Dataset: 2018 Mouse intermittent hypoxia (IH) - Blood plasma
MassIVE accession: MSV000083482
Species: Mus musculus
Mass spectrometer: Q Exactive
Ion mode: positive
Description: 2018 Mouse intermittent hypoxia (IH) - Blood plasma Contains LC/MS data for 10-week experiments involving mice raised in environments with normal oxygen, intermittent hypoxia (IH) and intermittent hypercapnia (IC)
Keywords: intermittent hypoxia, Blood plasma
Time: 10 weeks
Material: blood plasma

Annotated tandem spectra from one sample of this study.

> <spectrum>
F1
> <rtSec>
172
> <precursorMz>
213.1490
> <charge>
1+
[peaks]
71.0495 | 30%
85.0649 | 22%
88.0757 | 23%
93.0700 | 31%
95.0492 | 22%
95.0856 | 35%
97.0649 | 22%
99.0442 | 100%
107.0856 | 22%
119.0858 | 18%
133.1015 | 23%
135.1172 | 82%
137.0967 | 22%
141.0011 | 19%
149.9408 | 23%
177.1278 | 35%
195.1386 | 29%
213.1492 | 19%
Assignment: The ion is C12H21O3+.
Fragment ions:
m/z 71.0495 C4H7O+
m/z 85.0649 C5H9O+
m/z 93.0700 C7H9+
m/z 95.0492 C6H7O+
m/z 95.0856 C7H11+
m/z 97.0649 C6H9O+
m/z 99.0442 C5H7O2+
m/z 107.0856 C8H11+
m/z 119.0858 C9H11+
m/z 133.1015 C10H13+
m/z 135.1172 C10H15+
m/z 137.0967 C9H13O+
m/z 177.1278 C12H17O+
m/z 195.1386 C12H19O2+
m/z 213.1492 precursor

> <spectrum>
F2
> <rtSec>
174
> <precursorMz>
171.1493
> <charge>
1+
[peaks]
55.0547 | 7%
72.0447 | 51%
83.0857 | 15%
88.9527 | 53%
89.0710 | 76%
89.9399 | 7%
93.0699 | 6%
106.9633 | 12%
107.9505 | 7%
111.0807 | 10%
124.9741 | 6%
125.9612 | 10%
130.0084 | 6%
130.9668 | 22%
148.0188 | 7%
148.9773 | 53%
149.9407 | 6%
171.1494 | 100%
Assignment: The ion is C9H19N2O+.
Structure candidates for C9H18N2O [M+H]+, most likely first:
3-Cyclohexyl-1,1-dimethylurea, CN(C)C(=O)NC1CCCCC1: 0.38
none of these: 0.62
Fragment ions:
m/z 55.0547 C4H7+
m/z 72.0447 C3H6NO+
m/z 83.0857 C6H11+
m/z 89.0710 C3H9N2O+
m/z 93.0699 C7H9+
m/z 111.0807 C7H11O+
m/z 171.1494 precursor

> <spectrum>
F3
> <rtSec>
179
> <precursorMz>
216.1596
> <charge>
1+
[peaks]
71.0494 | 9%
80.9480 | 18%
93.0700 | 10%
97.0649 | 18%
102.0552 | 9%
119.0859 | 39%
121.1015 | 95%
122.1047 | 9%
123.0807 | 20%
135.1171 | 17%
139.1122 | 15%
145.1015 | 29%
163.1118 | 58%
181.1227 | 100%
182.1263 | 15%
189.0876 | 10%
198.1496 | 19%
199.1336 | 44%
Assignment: Likely formula C11H18O3 ([M+NH4]+, ion C11H22NO3+).
Structure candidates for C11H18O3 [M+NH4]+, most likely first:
5-(6-oxoheptyl)oxolan-2-one, CC(=O)CCCCCC1CCC(=O)O1: 0.30
undecane-2,5,10-trione, CC(=O)CCCCC(=O)CCC(C)=O: 0.12
CC(=O)CCCCC1OC(=O)CC1C (in silico): 0.04
none of these: 0.54
Fragment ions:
m/z 71.0494 C4H7O+
m/z 93.0700 C7H9+
m/z 97.0649 C6H9O+
m/z 119.0859 C9H11+
m/z 121.1015 C9H13+
m/z 123.0807 C8H11O+
m/z 135.1171 C10H15+
m/z 139.1122 C9H15O+
m/z 145.1015 C11H13+
m/z 163.1118 C11H15O+
m/z 181.1227 C11H17O2+
m/z 198.1496 C11H20NO2+
m/z 199.1336 C11H19O3+

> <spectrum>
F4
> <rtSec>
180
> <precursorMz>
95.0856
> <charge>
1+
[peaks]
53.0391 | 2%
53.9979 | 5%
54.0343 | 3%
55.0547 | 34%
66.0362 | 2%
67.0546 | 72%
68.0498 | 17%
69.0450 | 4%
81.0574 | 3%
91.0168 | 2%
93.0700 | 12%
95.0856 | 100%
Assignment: The ion is C7H11+.
Structure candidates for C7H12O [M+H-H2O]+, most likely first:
2E,4Z-Heptadien-1-ol, CCC=CC=CCO: 0.13
none of these: 0.87
Fragment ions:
m/z 55.0547 C4H7+
m/z 67.0546 C5H7+
m/z 95.0856 precursor

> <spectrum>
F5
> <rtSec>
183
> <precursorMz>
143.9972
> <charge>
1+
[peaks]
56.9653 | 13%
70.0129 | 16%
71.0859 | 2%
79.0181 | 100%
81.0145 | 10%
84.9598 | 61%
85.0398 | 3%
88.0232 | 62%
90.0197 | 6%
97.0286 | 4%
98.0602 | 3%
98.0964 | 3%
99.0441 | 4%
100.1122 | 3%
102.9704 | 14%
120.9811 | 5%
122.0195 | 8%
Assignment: Unassigned.

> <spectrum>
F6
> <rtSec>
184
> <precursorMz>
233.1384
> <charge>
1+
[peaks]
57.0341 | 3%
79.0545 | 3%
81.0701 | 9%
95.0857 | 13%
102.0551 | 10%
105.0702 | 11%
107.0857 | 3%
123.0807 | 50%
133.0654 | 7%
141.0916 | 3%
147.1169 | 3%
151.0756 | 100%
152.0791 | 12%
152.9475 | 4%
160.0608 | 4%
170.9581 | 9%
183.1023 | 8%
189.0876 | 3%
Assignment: Likely formula C11H20O5 ([M+H]+, ion C11H21O5+).
Fragment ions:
m/z 81.0701 C6H9+
m/z 95.0857 C7H11+
m/z 105.0702 C8H9+
m/z 123.0807 C8H11O+
m/z 133.0654 C9H9O+
m/z 151.0756 C9H11O2+
m/z 183.1023 C10H15O3+

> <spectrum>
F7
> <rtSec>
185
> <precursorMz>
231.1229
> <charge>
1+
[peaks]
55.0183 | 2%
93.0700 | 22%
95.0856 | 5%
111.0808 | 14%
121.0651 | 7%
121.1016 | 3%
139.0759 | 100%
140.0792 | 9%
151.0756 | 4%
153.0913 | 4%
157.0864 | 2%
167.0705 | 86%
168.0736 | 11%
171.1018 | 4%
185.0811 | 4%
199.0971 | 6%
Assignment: Likely formula C11H18O5 ([M+H]+, ion C11H19O5+).
Structure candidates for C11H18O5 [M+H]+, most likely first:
dimethyl 4-oxononanedioate, COC(=O)CCCCC(=O)CCC(=O)OC: 0.18
none of these: 0.82
Fragment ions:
m/z 93.0700 C7H9+
m/z 95.0856 C7H11+
m/z 111.0808 C7H11O+
m/z 121.0651 C8H9O+
m/z 139.0759 C8H11O2+
m/z 153.0913 C9H13O2+
m/z 167.0705 C9H11O3+
m/z 171.1018 C9H15O3+
m/z 185.0811 C9H13O4+
m/z 199.0971 C10H15O4+

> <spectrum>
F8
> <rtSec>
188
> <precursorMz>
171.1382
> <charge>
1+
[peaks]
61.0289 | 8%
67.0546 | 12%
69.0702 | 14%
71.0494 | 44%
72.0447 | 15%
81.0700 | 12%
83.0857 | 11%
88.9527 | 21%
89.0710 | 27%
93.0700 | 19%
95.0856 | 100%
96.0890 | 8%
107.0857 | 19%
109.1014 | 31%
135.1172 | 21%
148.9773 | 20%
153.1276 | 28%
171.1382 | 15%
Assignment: The ion is C10H19O2+.
Fragment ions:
m/z 61.0289 C2H5O2+
m/z 67.0546 C5H7+
m/z 69.0702 C5H9+
m/z 71.0494 C4H7O+
m/z 81.0700 C6H9+
m/z 83.0857 C6H11+
m/z 93.0700 C7H9+
m/z 95.0856 C7H11+
m/z 107.0857 C8H11+
m/z 109.1014 C8H13+
m/z 135.1172 C10H15+
m/z 153.1276 C10H17O+
m/z 171.1382 precursor

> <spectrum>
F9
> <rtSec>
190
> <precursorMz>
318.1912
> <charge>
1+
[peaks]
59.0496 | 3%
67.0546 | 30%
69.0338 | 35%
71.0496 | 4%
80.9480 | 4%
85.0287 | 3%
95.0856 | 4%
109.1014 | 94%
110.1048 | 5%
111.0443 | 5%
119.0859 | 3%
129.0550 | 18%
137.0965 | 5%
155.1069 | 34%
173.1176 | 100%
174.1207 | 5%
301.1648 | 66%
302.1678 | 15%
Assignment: Likely formula C15H24O6 ([M+NH4]+, ion C15H28NO6+).
Fragment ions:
m/z 67.0546 C5H7+
m/z 69.0338 C4H5O+
m/z 71.0496 C4H7O+
m/z 109.1014 C8H13+
m/z 111.0443 C6H7O2+
m/z 129.0550 C6H9O3+
m/z 137.0965 C9H13O+
m/z 155.1069 C9H15O2+
m/z 173.1176 C9H17O3+
m/z 301.1648 C15H25O6+

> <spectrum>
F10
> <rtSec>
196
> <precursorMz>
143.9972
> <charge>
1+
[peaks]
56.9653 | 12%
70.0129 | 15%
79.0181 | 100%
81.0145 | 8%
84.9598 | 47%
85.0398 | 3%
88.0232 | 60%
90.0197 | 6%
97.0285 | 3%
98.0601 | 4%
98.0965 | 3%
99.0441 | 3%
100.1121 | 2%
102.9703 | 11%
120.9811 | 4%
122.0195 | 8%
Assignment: Unassigned.

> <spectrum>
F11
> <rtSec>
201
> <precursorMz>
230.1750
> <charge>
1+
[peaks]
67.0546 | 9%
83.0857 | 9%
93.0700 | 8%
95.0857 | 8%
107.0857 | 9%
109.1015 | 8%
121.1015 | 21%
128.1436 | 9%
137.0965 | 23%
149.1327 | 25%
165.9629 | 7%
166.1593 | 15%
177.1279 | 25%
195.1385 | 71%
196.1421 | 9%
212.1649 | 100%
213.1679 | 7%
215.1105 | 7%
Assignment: The ion is C12H24NO3+.
Fragment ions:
m/z 67.0546 C5H7+
m/z 83.0857 C6H11+
m/z 93.0700 C7H9+
m/z 95.0857 C7H11+
m/z 107.0857 C8H11+
m/z 109.1015 C8H13+
m/z 121.1015 C9H13+
m/z 128.1436 C8H18N+
m/z 137.0965 C9H13O+
m/z 149.1327 C11H17+
m/z 166.1593 C11H20N+
m/z 177.1279 C12H17O+
m/z 195.1385 C12H19O2+
m/z 212.1649 C12H22NO2+

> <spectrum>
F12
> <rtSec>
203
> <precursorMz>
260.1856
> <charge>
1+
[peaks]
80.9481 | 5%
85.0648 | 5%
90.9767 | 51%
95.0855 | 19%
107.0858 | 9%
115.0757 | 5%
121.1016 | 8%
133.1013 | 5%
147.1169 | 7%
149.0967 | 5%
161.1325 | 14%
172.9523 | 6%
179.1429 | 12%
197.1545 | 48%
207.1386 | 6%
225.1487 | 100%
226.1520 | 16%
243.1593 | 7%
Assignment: Likely formula C13H22O4 ([M+NH4]+, ion C13H26NO4+).
Fragment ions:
m/z 85.0648 C5H9O+
m/z 95.0855 C7H11+
m/z 107.0858 C8H11+
m/z 115.0757 C6H11O2+
m/z 121.1016 C9H13+
m/z 133.1013 C10H13+
m/z 147.1169 C11H15+
m/z 149.0967 C10H13O+
m/z 161.1325 C12H17+
m/z 179.1429 C12H19O+
m/z 197.1545 C12H21O2+
m/z 207.1386 C13H19O2+
m/z 225.1487 C13H21O3+
m/z 243.1593 C13H23O4+

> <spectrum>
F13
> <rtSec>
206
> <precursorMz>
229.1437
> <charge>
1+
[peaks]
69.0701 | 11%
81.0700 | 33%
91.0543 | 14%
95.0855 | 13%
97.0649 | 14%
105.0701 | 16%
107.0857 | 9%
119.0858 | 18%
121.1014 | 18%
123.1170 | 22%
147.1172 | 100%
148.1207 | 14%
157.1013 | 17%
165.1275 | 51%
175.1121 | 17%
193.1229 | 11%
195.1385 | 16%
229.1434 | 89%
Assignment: C12H20O4, [M+H]+: FA 12:2;O2 or an isomer (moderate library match). (fatty acid).
Fragment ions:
m/z 69.0701 C5H9+
m/z 81.0700 C6H9+
m/z 91.0543 C7H7+
m/z 95.0855 C7H11+
m/z 97.0649 C6H9O+
m/z 105.0701 C8H9+
m/z 107.0857 C8H11+
m/z 119.0858 C9H11+
m/z 121.1014 C9H13+
m/z 123.1170 C9H15+
m/z 147.1172 C11H15+
m/z 157.1013 C12H13+
m/z 165.1275 C11H17O+
m/z 175.1121 C12H15O+
m/z 193.1229 C12H17O2+
m/z 229.1434 precursor

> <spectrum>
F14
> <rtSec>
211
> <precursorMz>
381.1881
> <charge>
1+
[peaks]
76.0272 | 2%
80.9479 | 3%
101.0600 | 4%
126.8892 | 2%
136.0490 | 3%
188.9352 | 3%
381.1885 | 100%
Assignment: No annotation.

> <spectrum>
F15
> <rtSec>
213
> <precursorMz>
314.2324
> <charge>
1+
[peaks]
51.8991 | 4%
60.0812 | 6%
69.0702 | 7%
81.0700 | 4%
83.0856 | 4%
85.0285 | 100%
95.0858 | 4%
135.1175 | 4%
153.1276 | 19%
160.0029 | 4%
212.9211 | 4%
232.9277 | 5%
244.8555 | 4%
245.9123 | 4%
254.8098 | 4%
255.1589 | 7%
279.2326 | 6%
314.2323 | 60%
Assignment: Level 3: CAR 10:1 | C17H31NO4 | [M+H]+.
Fragment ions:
m/z 60.0812 C3H10N+
m/z 69.0702 C5H9+
m/z 81.0700 C6H9+
m/z 85.0285 C4H5O2+
m/z 153.1276 C10H17O+
m/z 255.1589 C14H23O4+
m/z 314.2323 precursor

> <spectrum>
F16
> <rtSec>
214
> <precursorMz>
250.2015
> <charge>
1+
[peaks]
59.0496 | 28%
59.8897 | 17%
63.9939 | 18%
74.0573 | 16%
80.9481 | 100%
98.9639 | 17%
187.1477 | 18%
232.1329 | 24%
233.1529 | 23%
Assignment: No confident match or formula.

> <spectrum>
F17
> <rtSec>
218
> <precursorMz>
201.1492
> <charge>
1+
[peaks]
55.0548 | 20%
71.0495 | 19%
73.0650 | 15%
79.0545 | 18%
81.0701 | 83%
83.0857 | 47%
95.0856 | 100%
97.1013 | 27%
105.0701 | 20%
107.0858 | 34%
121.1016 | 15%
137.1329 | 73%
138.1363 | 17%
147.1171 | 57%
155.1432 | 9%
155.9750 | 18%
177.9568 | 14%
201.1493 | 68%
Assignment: Level 3: related to the [M+H-H2O]+ ion of Brassylic acid, O=C(O)CCCCCCCCCCCC(=O)O, with -C2H2 (-26.0157 Da). That gives C11H21O3+. The link is tentative.
Fragment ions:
m/z 55.0548 C4H7+
m/z 71.0495 C4H7O+
m/z 73.0650 C4H9O+
m/z 79.0545 C6H7+
m/z 81.0701 C6H9+
m/z 83.0857 C6H11+
m/z 95.0856 C7H11+
m/z 97.1013 C7H13+
m/z 105.0701 C8H9+
m/z 107.0858 C8H11+
m/z 121.1016 C9H13+
m/z 137.1329 C10H17+
m/z 147.1171 C11H15+
m/z 155.1432 C10H19O+
m/z 201.1493 precursor

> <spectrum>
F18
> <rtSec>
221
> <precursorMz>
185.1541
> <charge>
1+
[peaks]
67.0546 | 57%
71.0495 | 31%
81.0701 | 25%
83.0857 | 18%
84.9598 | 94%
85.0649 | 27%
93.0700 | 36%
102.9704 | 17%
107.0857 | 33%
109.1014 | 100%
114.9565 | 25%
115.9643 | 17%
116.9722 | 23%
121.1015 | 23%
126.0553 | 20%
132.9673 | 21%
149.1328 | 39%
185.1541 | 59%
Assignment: The ion is C11H21O2+.
Structure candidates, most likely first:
undecane-2,10-dione, CC(=O)CCCCCCCC(C)=O as [M+H]+: 0.11
4,6-dihydroxy-9-methyldecan-2-one, CC(=O)CC(O)CC(O)CCC(C)C as [M+H-H2O]+: 0.04
none of these: 0.85
Fragment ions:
m/z 67.0546 C5H7+
m/z 71.0495 C4H7O+
m/z 81.0701 C6H9+
m/z 83.0857 C6H11+
m/z 85.0649 C5H9O+
m/z 93.0700 C7H9+
m/z 107.0857 C8H11+
m/z 109.1014 C8H13+
m/z 121.1015 C9H13+
m/z 149.1328 C11H17+
m/z 185.1541 precursor

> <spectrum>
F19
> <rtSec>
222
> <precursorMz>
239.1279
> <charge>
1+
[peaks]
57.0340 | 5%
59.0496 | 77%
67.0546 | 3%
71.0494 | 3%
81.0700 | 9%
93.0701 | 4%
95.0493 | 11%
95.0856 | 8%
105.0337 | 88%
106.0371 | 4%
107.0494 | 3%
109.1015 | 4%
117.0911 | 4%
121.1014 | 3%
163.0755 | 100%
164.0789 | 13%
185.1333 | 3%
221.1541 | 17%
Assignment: Likely formula C13H18O4 ([M+H]+, ion C13H19O4+). Likely class: Benzene and substituted derivatives.
Fragment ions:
m/z 57.0340 C3H5O+
m/z 59.0496 C3H7O+
m/z 81.0700 C6H9+
m/z 95.0493 C6H7O+
m/z 95.0856 C7H11+
m/z 105.0337 C7H5O+
m/z 117.0911 C6H13O2+
m/z 163.0755 C10H11O2+

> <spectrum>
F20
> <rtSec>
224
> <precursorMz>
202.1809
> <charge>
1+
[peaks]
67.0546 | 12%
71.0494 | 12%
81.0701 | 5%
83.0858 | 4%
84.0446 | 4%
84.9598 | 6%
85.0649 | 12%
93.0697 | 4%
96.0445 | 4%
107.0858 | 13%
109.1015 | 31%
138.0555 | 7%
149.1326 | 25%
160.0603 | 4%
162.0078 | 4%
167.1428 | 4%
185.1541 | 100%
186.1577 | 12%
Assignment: The ion is C11H24NO2+.
Fragment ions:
m/z 67.0546 C5H7+
m/z 71.0494 C4H7O+
m/z 81.0701 C6H9+
m/z 83.0858 C6H11+
m/z 84.0446 C4H6NO+
m/z 85.0649 C5H9O+
m/z 107.0858 C8H11+
m/z 109.1015 C8H13+
m/z 149.1326 C11H17+
m/z 185.1541 C11H21O2+

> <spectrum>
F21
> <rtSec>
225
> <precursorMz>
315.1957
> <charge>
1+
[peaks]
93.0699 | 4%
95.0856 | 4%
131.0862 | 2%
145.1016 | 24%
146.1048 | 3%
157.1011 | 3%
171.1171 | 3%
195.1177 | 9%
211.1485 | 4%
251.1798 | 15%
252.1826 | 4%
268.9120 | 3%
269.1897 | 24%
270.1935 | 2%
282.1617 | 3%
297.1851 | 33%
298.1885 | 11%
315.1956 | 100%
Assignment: The ion is C20H27O3+. Likely class: Prenol lipids.
Fragment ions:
m/z 93.0699 C7H9+
m/z 95.0856 C7H11+
m/z 131.0862 C10H11+
m/z 145.1016 C11H13+
m/z 157.1011 C12H13+
m/z 171.1171 C13H15+
m/z 195.1177 C15H15+
m/z 211.1485 C16H19+
m/z 251.1798 C19H23+
m/z 269.1897 C19H25O+
m/z 297.1851 C20H25O2+
m/z 315.1956 precursor

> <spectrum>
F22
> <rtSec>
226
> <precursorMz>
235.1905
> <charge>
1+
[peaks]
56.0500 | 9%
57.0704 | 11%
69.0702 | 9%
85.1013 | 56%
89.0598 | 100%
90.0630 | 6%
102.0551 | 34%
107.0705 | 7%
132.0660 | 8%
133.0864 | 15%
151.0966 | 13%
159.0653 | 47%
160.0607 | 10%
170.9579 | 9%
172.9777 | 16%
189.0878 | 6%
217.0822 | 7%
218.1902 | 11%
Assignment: Likely formula C12H26O4 ([M+H]+, ion C12H27O4+).
Structure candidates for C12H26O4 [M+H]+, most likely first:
2-[2-(2-hexoxyethoxy)ethoxy]ethanol, CCCCCCOCCOCCOCCO: 0.41
2-[2-[2-(4-methylpentoxy)ethoxy]ethoxy]ethanol, CC(C)CCCOCCOCCOCCO: 0.07
none of these: 0.52
Fragment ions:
m/z 57.0704 C4H9+
m/z 69.0702 C5H9+
m/z 85.1013 C6H13+
m/z 89.0598 C4H9O2+
m/z 107.0705 C4H11O3+
m/z 133.0864 C6H13O3+
m/z 151.0966 C6H15O4+

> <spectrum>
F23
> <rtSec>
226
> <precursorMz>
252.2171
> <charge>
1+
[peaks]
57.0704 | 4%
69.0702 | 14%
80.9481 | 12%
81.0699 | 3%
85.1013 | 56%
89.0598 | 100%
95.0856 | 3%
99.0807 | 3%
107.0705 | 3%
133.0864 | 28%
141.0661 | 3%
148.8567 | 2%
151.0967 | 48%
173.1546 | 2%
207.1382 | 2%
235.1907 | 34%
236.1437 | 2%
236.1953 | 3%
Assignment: Likely formula C12H26O4 ([M+NH4]+, ion C12H30NO4+). Likely class: Organooxygen compounds.
Structure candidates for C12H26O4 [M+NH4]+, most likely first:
2-[2-(2-hexoxyethoxy)ethoxy]ethanol, CCCCCCOCCOCCOCCO: 0.30
2-[2-[2-(4-methylpentoxy)ethoxy]ethoxy]ethanol, CC(C)CCCOCCOCCOCCO: 0.04
none of these: 0.66
Fragment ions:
m/z 57.0704 C4H9+
m/z 69.0702 C5H9+
m/z 85.1013 C6H13+
m/z 89.0598 C4H9O2+
m/z 133.0864 C6H13O3+
m/z 151.0967 C6H15O4+
m/z 235.1907 C12H27O4+

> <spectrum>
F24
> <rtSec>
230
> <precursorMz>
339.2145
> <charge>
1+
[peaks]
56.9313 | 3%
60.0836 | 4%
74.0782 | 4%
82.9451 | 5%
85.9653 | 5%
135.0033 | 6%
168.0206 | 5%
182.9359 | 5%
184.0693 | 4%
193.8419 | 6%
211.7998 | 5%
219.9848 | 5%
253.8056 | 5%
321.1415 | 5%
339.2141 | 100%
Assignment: No confident match or formula.

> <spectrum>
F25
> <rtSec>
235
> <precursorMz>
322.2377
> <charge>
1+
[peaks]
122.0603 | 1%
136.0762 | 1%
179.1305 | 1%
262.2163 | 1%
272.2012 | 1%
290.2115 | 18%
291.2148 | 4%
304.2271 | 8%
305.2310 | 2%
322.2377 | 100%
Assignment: Likely formula C19H31NO3 ([M+H]+, ion C19H32NO3+).
Fragment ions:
m/z 136.0762 C8H10NO+
m/z 262.2163 C17H28NO+
m/z 272.2012 C18H26NO+
m/z 290.2115 C18H28NO2+
m/z 304.2271 C19H30NO2+
m/z 322.2377 precursor

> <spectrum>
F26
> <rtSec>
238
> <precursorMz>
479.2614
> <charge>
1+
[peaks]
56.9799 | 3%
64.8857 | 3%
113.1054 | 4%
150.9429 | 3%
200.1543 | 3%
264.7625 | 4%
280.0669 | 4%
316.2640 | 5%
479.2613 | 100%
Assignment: No annotation.

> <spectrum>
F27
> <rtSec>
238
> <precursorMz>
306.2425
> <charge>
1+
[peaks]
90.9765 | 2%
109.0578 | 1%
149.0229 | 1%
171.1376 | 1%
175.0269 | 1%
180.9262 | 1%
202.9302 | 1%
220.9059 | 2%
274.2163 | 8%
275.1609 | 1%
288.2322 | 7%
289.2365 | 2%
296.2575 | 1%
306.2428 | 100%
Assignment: The ion is C19H32NO2+.
Fragment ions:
m/z 171.1376 C10H19O2+
m/z 274.2163 C18H28NO+
m/z 288.2322 C19H30NO+
m/z 306.2428 precursor

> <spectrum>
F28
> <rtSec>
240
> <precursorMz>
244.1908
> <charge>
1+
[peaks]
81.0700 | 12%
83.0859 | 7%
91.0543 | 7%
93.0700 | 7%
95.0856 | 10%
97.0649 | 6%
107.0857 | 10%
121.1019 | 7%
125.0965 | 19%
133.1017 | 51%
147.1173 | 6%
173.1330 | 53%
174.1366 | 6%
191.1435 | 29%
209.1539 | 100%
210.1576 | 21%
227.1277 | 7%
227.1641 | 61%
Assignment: Likely formula C13H22O3 ([M+NH4]+, ion C13H26NO3+).
Structure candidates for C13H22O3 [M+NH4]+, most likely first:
tridecane-2,7,12-trione, CC(=O)CCCCC(=O)CCCCC(C)=O: 0.28
none of these: 0.72
Fragment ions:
m/z 81.0700 C6H9+
m/z 83.0859 C6H11+
m/z 91.0543 C7H7+
m/z 93.0700 C7H9+
m/z 95.0856 C7H11+
m/z 97.0649 C6H9O+
m/z 107.0857 C8H11+
m/z 121.1019 C9H13+
m/z 125.0965 C8H13O+
m/z 133.1017 C10H13+
m/z 147.1173 C11H15+
m/z 173.1330 C13H17+
m/z 191.1435 C13H19O+
m/z 209.1539 C13H21O2+
m/z 227.1641 C13H23O3+

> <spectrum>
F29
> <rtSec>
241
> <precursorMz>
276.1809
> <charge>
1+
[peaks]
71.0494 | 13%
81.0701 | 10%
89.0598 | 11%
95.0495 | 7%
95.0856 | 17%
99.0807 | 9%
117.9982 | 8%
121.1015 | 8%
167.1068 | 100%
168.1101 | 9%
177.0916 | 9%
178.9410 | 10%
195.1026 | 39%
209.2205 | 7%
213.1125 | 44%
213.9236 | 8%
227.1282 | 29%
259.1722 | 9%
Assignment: Likely formula C13H22O5 ([M+NH4]+, ion C13H26NO5+).
Structure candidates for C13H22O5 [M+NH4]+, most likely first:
dimethyl 4-oxoundecanedioate, COC(=O)CCCCCCC(=O)CCC(=O)OC: 0.43
dimethyl 6-oxoundecanedioate, COC(=O)CCCCC(=O)CCCCC(=O)OC: 0.09
dimethyl 5-oxoundecanedioate, COC(=O)CCCCCC(=O)CCCC(=O)OC: 0.06
dimethyl 2-(4-oxobutyl)heptanedioate, COC(=O)CCCCC(CCCC=O)C(=O)OC: 0.06
none of these: 0.36
Fragment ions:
m/z 71.0494 C4H7O+
m/z 81.0701 C6H9+
m/z 89.0598 C4H9O2+
m/z 95.0495 C6H7O+
m/z 95.0856 C7H11+
m/z 99.0807 C6H11O+
m/z 121.1015 C9H13+
m/z 167.1068 C10H15O2+
m/z 177.0916 C11H13O2+
m/z 195.1026 C11H15O3+
m/z 213.1125 C11H17O4+
m/z 227.1282 C12H19O4+
